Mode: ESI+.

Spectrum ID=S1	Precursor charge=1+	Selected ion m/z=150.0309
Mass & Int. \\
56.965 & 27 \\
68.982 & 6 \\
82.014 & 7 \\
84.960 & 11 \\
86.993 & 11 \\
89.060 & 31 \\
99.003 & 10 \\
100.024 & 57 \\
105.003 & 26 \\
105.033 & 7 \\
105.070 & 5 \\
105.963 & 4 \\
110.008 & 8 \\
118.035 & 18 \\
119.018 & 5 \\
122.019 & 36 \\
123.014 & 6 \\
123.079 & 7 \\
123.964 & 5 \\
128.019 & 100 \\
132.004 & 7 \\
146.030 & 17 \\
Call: No confident match or formula. Elutes at 1.1 min.

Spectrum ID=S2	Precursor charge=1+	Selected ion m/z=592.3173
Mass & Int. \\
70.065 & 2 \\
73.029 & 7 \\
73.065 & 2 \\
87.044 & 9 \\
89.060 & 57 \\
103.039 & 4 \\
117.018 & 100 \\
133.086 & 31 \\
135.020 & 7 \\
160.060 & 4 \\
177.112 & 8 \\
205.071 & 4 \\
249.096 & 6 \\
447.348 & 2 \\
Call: Likely formula C24H46O15 ([M+NH4]+, ion C24H50NO15+). Likely class: Carboxylic acids and derivatives. (p = 0.97). Elutes at 2.7 min.
Peaks:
- 73.029 C3H5O2+
- 87.044 C4H7O2+
- 89.060 C4H9O2+
- 117.018 C4H5O4+
- 177.112 C8H17O4+
- 205.071 C8H13O6+
- 249.096 C10H17O7+
Structure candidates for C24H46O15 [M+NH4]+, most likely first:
- O=C(O)C(=O)OCCOCCOCCOCCOCCOCCOCCOCCOCCOCCOCCO (in silico) (19%)
- OCCOCCOCCOCCOCCOCCOCCOCCOCCOCCOCCOC12OC1(O)O2 (4%)
- other (77%)

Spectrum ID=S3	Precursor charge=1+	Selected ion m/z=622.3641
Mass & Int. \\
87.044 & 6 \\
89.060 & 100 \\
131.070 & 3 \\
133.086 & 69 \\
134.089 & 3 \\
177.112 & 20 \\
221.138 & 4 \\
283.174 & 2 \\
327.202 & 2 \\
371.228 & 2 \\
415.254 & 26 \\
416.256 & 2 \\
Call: Likely formula C26H52O15 ([M+NH4]+, ion C26H56NO15+). Likely class: Organooxygen compounds. (p = 0.73). Elutes at 2.5 min.
Peaks:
- 87.044 C4H7O2+
- 89.060 C4H9O2+
- 177.112 C8H17O4+
- 221.138 C10H21O5+
- 415.254 C18H39O10+
Structure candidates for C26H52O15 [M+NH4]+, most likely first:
- CC1OC(OCCOCCOCCOCCOCCOCCOCCOCCOCCOCCO)C(O)C(O)C1O (in silico) (10%)
- OCCOCCOCCOCCOCCOCCOCCOCCOCCOCCOC1CC(O)C(O)C(CO)O1 (in silico) (3%)
- other (87%)

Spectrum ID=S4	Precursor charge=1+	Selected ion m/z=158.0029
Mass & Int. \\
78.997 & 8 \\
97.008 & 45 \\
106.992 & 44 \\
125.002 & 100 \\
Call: Not annotated. Elutes at 3.5 min.

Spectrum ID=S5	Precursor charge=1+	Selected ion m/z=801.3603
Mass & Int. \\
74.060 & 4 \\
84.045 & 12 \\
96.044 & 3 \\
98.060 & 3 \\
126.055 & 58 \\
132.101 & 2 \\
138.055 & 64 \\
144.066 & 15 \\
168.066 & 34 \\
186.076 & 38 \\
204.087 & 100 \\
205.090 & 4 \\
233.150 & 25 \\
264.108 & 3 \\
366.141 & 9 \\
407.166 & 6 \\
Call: The ion is C32H57N4O19+. Likely class: Organooxygen compounds. (p = 0.95). Elutes at 0.6 min.
Peaks:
- 74.060 C3H8NO+
- 84.045 C4H6NO+
- 126.055 C6H8NO2+
- 138.055 C7H8NO2+
- 144.066 C6H10NO3+
- 168.066 C8H10NO3+
- 186.076 C8H12NO4+
- 204.087 C8H14NO5+
- 233.150 C10H21N2O4+
- 407.166 C16H27N2O10+

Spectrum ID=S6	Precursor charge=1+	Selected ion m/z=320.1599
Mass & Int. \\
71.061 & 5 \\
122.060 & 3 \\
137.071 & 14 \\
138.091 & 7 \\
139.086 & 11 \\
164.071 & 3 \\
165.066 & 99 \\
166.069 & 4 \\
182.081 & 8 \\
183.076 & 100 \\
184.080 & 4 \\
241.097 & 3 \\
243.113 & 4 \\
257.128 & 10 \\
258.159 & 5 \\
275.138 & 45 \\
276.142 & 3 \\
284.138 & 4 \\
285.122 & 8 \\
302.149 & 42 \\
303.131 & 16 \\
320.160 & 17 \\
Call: Likely formula C16H21N3O4 ([M+H]+, ion C16H22N3O4+). (p = 0.84). Elutes at 2.9 min.
Peaks:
- 71.061 C3H7N2+
- 137.071 C7H9N2O+
- 138.091 C8H12NO+
- 139.086 C7H11N2O+
- 165.066 C8H9N2O2+
- 182.081 C9H12NO3+
- 183.076 C8H11N2O3+
- 243.113 C14H15N2O2+ loss of C2H7NO2
- 257.128 C15H17N2O2+ loss of CH5NO2
- 275.138 C15H19N2O3+ loss of CH3NO
- 284.138 C16H18N3O2+ loss of 2 H2O
- 285.122 C16H17N2O3+ loss of H2O + NH3
- 302.149 C16H20N3O3+ loss of H2O
- 320.160 C16H22N3O4+ (precursor)

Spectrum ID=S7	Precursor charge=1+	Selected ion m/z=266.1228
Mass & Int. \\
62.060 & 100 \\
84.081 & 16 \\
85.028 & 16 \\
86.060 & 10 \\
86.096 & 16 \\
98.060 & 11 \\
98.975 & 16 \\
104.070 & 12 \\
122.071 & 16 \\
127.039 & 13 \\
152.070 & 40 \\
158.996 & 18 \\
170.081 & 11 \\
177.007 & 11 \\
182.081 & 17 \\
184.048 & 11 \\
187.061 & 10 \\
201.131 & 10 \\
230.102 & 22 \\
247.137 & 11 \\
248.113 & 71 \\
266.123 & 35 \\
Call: Likely formula C10H19NO7 ([M+H]+, ion C10H20NO7+). (p = 0.96). Elutes at 0.4 min.
Peaks:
- 62.060 C2H8NO+
- 84.081 C5H10N+
- 85.028 C4H5O2+
- 86.060 C4H8NO+
- 86.096 C5H12N+
- 98.060 C5H8NO+
- 104.070 C4H10NO2+
- 127.039 C6H7O3+
- 152.070 C8H10NO2+
- 170.081 C8H12NO3+ loss of C2H8O4
- 182.081 C9H12NO3+ loss of CH8O4
- 187.061 C8H11O5+ loss of C2H9NO2
- 230.102 C10H16NO5+ loss of 2 H2O
- 248.113 C10H18NO6+ loss of H2O
- 266.123 C10H20NO7+ (precursor)

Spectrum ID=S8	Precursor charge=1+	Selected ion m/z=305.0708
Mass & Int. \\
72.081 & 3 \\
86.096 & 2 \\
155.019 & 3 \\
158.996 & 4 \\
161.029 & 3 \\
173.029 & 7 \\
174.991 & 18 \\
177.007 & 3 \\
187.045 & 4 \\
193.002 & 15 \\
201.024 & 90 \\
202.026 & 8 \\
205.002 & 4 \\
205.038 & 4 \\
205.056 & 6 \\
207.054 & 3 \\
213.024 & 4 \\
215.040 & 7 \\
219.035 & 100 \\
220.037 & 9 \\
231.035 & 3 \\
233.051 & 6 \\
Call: Not annotated. Elutes at 0.4 min.

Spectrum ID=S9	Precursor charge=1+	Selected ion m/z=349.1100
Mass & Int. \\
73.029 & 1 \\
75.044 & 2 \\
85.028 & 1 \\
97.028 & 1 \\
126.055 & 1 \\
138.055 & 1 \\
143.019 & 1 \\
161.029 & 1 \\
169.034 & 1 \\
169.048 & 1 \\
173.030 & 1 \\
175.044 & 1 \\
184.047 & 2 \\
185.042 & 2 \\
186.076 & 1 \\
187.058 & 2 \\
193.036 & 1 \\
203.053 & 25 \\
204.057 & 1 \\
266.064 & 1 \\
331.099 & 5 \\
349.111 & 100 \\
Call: Likely formula C12H22O10 ([M+Na]+, ion C12H22NaO10+). (p = 1.00). Elutes at 0.3 min.
Peaks:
- 75.044 C3H7O2+
- 185.042 C6H10NaO5+
- 187.058 C6H12NaO5+
- 203.053 C6H12NaO6+
- 331.099 C12H20NaO9+ loss of H2O
- 349.111 C12H22NaO10+ (precursor)

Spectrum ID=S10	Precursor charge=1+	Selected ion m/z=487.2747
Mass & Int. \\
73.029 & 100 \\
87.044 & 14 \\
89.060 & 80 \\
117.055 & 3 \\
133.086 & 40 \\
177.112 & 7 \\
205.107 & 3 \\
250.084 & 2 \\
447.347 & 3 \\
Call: Best ion formula, uncertain: C21H43O12+. (p = 0.86). Elutes at 3.0 min.
Peaks:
- 73.029 C3H5O2+
- 87.044 C4H7O2+
- 89.060 C4H9O2+
- 177.112 C8H17O4+

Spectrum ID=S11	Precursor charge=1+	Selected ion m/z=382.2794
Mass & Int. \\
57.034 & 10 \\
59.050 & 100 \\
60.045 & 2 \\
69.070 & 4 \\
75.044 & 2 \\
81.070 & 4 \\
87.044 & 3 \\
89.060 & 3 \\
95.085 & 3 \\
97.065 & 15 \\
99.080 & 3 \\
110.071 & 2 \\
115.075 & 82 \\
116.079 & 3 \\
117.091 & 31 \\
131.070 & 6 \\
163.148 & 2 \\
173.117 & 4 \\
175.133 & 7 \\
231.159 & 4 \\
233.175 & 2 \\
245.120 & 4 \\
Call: Likely formula C18H36O7 ([M+NH4]+, ion C18H40NO7+). Likely class: Organooxygen compounds. (p = 0.96). Elutes at 3.8 min.
Peaks:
- 57.034 C3H5O+
- 59.050 C3H7O+
- 97.065 C6H9O+
- 115.075 C6H11O2+
- 117.091 C6H13O2+
- 131.070 C6H11O3+
- 173.117 C9H17O3+
- 175.133 C9H19O3+

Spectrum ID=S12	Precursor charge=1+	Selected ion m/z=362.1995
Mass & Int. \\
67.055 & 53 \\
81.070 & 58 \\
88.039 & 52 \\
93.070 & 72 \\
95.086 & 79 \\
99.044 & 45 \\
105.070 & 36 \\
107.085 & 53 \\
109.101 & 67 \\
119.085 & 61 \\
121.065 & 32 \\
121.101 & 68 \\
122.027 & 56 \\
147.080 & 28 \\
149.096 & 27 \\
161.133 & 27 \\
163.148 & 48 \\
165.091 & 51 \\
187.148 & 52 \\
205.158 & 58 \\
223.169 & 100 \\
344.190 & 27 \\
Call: Likely formula C17H31NO5S ([M+H]+, ion C17H32NO5S+). (p = 0.74). Elutes at 3.8 min.
Peaks:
- 67.055 C5H7+
- 81.070 C6H9+
- 88.039 C3H6NO2+
- 93.070 C7H9+
- 95.086 C7H11+
- 99.044 C5H7O2+
- 105.070 C8H9+
- 107.085 C8H11+
- 109.101 C8H13+
- 119.085 C9H11+
- 121.065 C8H9O+
- 121.101 C9H13+
- 122.027 C3H8NO2S+
- 147.080 C10H11O+
- 149.096 C10H13O+
- 161.133 C12H17+
- 163.148 C12H19+
- 165.091 C10H13O2+
- 187.148 C14H19+
- 205.158 C14H21O+
- 223.169 C14H23O2+
- 344.190 C17H30NO4S+ loss of H2O

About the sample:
Organism: Homo sapiens
MS platform: Q Exactive
Study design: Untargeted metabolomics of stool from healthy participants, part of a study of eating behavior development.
Material: stool
Method: C18 RP-UHPLC, Q Exactive, positive mode
Clinical group: healthy
Extract: ethanol-water (9:1)
Dataset: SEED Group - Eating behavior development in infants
Tags: Metabolomics
